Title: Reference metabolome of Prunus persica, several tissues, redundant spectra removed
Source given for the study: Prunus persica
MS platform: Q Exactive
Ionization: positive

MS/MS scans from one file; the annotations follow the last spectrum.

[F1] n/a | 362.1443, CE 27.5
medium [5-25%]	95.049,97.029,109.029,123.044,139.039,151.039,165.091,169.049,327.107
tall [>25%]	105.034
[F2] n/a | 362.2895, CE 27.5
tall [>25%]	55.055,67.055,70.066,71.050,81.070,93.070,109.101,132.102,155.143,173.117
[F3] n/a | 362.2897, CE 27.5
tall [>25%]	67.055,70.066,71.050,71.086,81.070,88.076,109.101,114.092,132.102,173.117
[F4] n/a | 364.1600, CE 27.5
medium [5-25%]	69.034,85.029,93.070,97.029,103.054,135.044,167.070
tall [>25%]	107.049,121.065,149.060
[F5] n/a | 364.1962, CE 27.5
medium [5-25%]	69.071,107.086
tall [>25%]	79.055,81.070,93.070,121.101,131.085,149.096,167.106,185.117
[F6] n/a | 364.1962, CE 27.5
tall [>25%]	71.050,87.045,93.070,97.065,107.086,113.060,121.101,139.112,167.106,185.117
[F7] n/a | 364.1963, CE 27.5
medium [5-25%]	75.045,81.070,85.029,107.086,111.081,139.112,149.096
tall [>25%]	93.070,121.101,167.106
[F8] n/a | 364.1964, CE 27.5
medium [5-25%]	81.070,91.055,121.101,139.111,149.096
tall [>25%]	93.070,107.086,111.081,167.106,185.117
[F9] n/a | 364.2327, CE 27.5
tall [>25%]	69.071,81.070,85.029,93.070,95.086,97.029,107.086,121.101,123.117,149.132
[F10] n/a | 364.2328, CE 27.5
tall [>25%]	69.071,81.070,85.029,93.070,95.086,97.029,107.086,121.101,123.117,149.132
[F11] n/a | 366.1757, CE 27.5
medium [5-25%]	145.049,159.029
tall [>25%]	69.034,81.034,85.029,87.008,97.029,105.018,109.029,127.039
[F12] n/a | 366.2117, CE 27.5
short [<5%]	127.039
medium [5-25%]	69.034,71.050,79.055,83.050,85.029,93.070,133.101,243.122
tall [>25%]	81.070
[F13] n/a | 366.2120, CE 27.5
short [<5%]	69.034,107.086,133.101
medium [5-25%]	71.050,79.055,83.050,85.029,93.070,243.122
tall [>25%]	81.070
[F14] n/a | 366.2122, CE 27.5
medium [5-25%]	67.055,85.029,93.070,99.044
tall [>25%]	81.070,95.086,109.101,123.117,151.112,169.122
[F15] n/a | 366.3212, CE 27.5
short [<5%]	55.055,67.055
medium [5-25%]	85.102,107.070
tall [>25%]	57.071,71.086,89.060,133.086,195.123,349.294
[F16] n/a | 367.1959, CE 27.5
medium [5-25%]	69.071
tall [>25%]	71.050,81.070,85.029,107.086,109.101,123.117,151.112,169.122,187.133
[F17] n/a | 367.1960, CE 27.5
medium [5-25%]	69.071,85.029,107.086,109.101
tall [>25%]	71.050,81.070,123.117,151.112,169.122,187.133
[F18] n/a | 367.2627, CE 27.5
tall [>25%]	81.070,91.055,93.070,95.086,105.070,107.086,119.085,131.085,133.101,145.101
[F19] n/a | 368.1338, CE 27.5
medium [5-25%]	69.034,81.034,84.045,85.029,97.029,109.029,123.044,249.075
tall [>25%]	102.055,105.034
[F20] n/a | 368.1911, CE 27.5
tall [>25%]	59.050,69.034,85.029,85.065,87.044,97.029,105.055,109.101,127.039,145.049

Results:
F1 (362.1443): Ion C15H24NO9+, likely [M+NH4]+ of C15H20O9; structure open. Confidence 0.96.
F2 (362.2895): Peaks explained: 81.070 C6H9+, 71.050 C4H7O+, 67.055 C5H7+. Composition C19H40NO5+; not identified further. Confidence 0.99.
F3 (362.2897): Composition C19H40NO5+; not identified further. Confidence 0.93.
F4 (364.1600): Ion C15H26NO9+, likely [M+NH4]+ of C15H22O9; structure open.
F5 (364.1962): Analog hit: 12:4+3O fatty acyl hexoside | O=C(O)CC1CCC(=O)C1CC=CCCOC1OC(CO)C(O)C(O)C1O | [M+NH4]+ | delta -42.0106 | -C2H2O. Likely C16H26O8, observed as [M+NH4]+. The scaffold is a hypothesis.
F6 (364.1962): Ion C16H30NO8+, likely [M+NH4]+ of C16H26O8; structure open.
F7 (364.1963): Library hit: [(2S,3R,4S,5S,6R)-3,4,5-trihydroxy-6-(hydroxymethyl)oxan-2-yl] (2E,6E)-8-hydroxy-2,6-dimethylocta-2,6-dienoate; C16H26O8; [M+NH4]+; CC(=CCO)CCC=C(C)C(=O)OC1OC(CO)C(O)C(O)C1O. Regioisomers cannot be ruled out by MS2.
F8 (364.1964): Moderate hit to [(2S,3R,4S,5S,6R)-3,4,5-trihydroxy-6-(hydroxymethyl)oxan-2-yl] (2E,6E)-8-hydroxy-2,6-dimethylocta-2,6-dienoate, CC(=CCO)CCC=C(C)C(=O)OC1OC(CO)C(O)C(O)C1O; C16H26O8 as [M+NH4]+. The formula is firmer than the structure.
F9 (364.2327): Level 3: related to the [M+NH4]+ ion of 2-[(2E)-4-hydroxy-3,7-dimethylocta-2,6-dienoxy]-6-(hydroxymethyl)oxane-3,4,5-triol, CC(C)=CCC(O)C(C)=CCOC1OC(CO)C(O)C(O)C1O, with +CH2 (+14.0157 Da). Formula C17H30O7, [M+NH4]+. Suggests one more CH2 (methylated form or homolog). The formula is firmer than the structure.
F10 (364.2328): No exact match. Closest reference: 2-[(2E)-4-hydroxy-3,7-dimethylocta-2,6-dienoxy]-6-(hydroxymethyl)oxane-3,4,5-triol, CC(C)=CCC(O)C(C)=CCOC1OC(CO)C(O)C(O)C1O ([M+NH4]+ 350.2173), shifted by +14.0157 (+CH2). So [M+NH4]+ of C17H30O7. Likely change: one more CH2 (methylated form or homolog). The formula is firmer than the structure.
F11 (366.1757): Ion C15H28NO9+, likely [M+NH4]+ of C15H24O9; structure open.
Structure candidates for C15H24O9 [M+NH4]+, most likely first: 0.43 CCC=CCCOC1OC(COC(=O)CC(=O)O)C(O)C(O)C1O; 0.57 something else
F12 (366.2117): Ion C16H32NO8+, likely [M+NH4]+ of C16H28O8; structure open. Confidence 0.99.
F13 (366.2120): Ion C16H32NO8+, likely [M+NH4]+ of C16H28O8; structure open.
F14 (366.2122): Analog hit: [(2S,3R,4S,5S,6R)-3,4,5-trihydroxy-6-(hydroxymethyl)oxan-2-yl] (2E,6E)-8-hydroxy-2,6-dimethylocta-2,6-dienoate | CC(=CCO)CCC=C(C)C(=O)OC1OC(CO)C(O)C(O)C1O | [M+NH4]+ | delta +2.0157 | +H2. Ion C16H32NO8+, neutral C16H28O8. Treat the relationship as a lead only.
F15 (366.3212): Ion C19H44NO5+, likely [M+NH4]+ of C19H40O5; structure open.
Structure candidates for C19H40O5 [M+NH4]+, most likely first: 0.49 2-[2-[2-(2-undecoxyethoxy)ethoxy]ethoxy]ethanol, CCCCCCCCCCCOCCOCCOCCOCCO; 0.51 something else
F16 (367.1959): Fragments: 187.133 C10H19O3+, 123.117 C9H15+, 81.070 C6H9+, 71.050 C4H7O+. Ion C16H31O9+, likely [M+H]+ of C16H30O9; structure open. Confidence 0.96.
F17 (367.1960): Fragment formulas: 187.133 C10H19O3+, 81.070 C6H9+, 71.050 C4H7O+. Ion C16H31O9+, likely [M+H]+ of C16H30O9; structure open. Confidence 0.97.
F18 (367.2627): Composition C25H35O2+; not identified further.
F19 (368.1338): Fragment formulas: 105.034 C7H5O+, 102.055 C4H8NO2+, 84.045 C4H6NO+, 81.034 C5H5O+. Ion C17H22NO8+, likely [M+H]+ of C17H21NO8; structure open. Likely class: Benzene and substituted derivatives. Confidence 0.91.
Structure candidates for C17H21NO8 [M+H]+, most likely first: 0.16 O=C(OCC1OC(OC2CCNC2=O)C(O)C(O)C1O)c1ccccc1 (in silico); 0.84 something else
F20 (368.1911): Ion C15H30NO9+, likely [M+NH4]+ of C15H26O9; structure open.
